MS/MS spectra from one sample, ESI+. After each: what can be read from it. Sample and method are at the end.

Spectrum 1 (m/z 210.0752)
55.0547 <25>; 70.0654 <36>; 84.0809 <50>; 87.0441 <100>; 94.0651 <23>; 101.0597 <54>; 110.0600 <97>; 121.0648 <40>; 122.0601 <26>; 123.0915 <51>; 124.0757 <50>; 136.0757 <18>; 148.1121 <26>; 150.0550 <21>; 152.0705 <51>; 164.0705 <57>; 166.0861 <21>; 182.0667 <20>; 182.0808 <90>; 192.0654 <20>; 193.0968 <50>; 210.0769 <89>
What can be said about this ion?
Ion C10H12NO4+, likely [M+H]+ of C10H11NO4; structure open. tR 0.5 min.
Peak formulas, by exact mass: 210.0769 = precursor; 192.0654 = C10H10NO3+ (H2O lost); 182.0808 = C9H12NO3+ (CO lost); 166.0861 = C9H12NO2+ (CO2 lost); 164.0705 = C9H10NO2+ (CH2O2 lost); 152.0705 = C8H10NO2+ (C2H2O2 lost); 150.0550 = C8H8NO2+ (C2H4O2 lost); 136.0757 = C8H10NO+ (C2H2O3 lost); 124.0757 = C7H10NO+ (C3H2O3 lost); 122.0601 = C7H8NO+ (C3H4O3 lost); 121.0648 = C8H9O+ (C2H3NO3 lost); 110.0600 = C6H8NO+ (C4H4O3 lost); 101.0597 = C5H9O2+ (C5H3NO2 lost); 94.0651 = C6H8N+ (C4H4O4 lost); 87.0441 = C4H7O2+ (C6H5NO2 lost); 70.0654 = C4H8N+ (C6H4O4 lost); 55.0547 = C4H7+ (C6H5NO4 lost)

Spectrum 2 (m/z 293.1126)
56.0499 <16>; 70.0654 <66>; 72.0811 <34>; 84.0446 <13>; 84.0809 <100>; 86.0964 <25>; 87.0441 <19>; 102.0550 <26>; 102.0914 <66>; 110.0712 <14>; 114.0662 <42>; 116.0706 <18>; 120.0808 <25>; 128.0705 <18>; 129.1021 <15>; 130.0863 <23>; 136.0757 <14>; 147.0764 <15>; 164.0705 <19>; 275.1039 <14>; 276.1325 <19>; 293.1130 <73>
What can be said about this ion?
Tentative composition C14H17N2O5+. tR 0.5 min.
Peak formulas, by exact mass: 293.1130 = precursor; 275.1039 = C14H15N2O4+ (H2O lost); 164.0705 = C9H10NO2+ (C5H7NO3 lost); 147.0764 = C5H11N2O3+ (C9H6O2 lost); 136.0757 = C8H10NO+ (C6H7NO4 lost); 130.0863 = C6H12NO2+ (C8H5NO3 lost); 129.1021 = C6H13N2O+ (C8H4O4 lost); 128.0705 = C6H10NO2+ (C8H7NO3 lost); 120.0808 = C8H10N+ (C6H7NO5 lost); 116.0706 = C5H10NO2+ (C9H7NO3 lost); 102.0914 = C5H12NO+ (C9H5NO4 lost); 102.0550 = C4H8NO2+ (C10H9NO3 lost); 87.0441 = C4H7O2+; 86.0964 = C5H12N+; 84.0809 = C5H10N+; 84.0446 = C4H6NO+; 72.0811 = C4H10N+; 70.0654 = C4H8N+; 56.0499 = C3H6N+

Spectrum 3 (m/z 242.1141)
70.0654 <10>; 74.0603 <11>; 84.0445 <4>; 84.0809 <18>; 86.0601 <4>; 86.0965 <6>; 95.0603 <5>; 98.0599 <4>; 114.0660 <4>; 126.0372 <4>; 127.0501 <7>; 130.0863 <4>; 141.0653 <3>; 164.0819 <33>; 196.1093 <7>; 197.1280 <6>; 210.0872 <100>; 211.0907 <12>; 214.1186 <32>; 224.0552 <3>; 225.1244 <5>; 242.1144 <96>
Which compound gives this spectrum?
Ion C10H16N3O4+, likely [M+H]+ of C10H15N3O4; structure open. tR 0.6 min.
Peak formulas, by exact mass: 242.1144 = precursor; 214.1186 = C9H16N3O3+ (CO lost); 210.0872 = C9H12N3O3+ (CH4O lost); 196.1093 = C9H14N3O2+ (CH2O2 lost); 164.0819 = C8H10N3O+ (C2H6O3 lost); 127.0501 = C5H7N2O2+ (C5H9NO2 lost); 95.0603 = C5H7N2+ (C5H9NO4 lost); 86.0965 = C5H12N+ (C5H4N2O4 lost); 86.0601 = C4H8NO+ (C6H8N2O3 lost); 84.0809 = C5H10N+ (C5H6N2O4 lost); 74.0603 = C3H8NO+ (C7H8N2O3 lost); 70.0654 = C4H8N+ (C6H8N2O4 lost)
Ranked candidates for C10H15N3O4 [M+H]+: COCCC(=O)NC(Cc1cnc[nH]1)C(=O)O, p=0.34; 2-imino-3-methylene-5-(carboxy-threoninyl)pyrrolidine, C=C1CC(C(=O)NC(C(=O)O)C(C)O)NC1=N, p=0.04; not listed, p=0.62

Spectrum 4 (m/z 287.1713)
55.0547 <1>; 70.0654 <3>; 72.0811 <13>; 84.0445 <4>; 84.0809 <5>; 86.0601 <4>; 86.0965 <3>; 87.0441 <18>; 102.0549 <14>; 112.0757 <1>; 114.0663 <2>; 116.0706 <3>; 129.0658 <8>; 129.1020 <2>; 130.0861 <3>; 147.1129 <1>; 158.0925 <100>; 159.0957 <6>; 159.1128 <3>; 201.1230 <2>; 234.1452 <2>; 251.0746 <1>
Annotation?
Tentative composition C12H23N4O4+. This ion alone may not settle the call. tR 0.7 min.
Peak formulas, by exact mass: 158.0925 = C6H12N3O2+ (C6H11NO2 lost); 129.0658 = C5H9N2O2+ (C7H14N2O2 lost); 102.0549 = C4H8NO2+ (C8H15N3O2 lost); 87.0441 = C4H7O2+; 86.0601 = C4H8NO+; 84.0809 = C5H10N+; 72.0811 = C4H10N+

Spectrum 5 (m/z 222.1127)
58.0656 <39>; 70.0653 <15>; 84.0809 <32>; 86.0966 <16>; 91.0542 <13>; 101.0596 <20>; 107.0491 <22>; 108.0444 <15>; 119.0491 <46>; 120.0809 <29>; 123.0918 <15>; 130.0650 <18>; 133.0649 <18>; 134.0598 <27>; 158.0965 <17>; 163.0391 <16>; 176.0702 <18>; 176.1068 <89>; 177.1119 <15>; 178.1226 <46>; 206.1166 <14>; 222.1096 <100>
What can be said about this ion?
Unknown. tR 0.7 min.

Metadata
Species: Mus musculus
MS platform: Q Exactive
Preparation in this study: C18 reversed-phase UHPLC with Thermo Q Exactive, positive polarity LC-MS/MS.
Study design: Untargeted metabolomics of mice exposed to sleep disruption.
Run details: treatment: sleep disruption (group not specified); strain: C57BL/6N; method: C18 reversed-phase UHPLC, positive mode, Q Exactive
Data set: ONR MouseStudy
Repository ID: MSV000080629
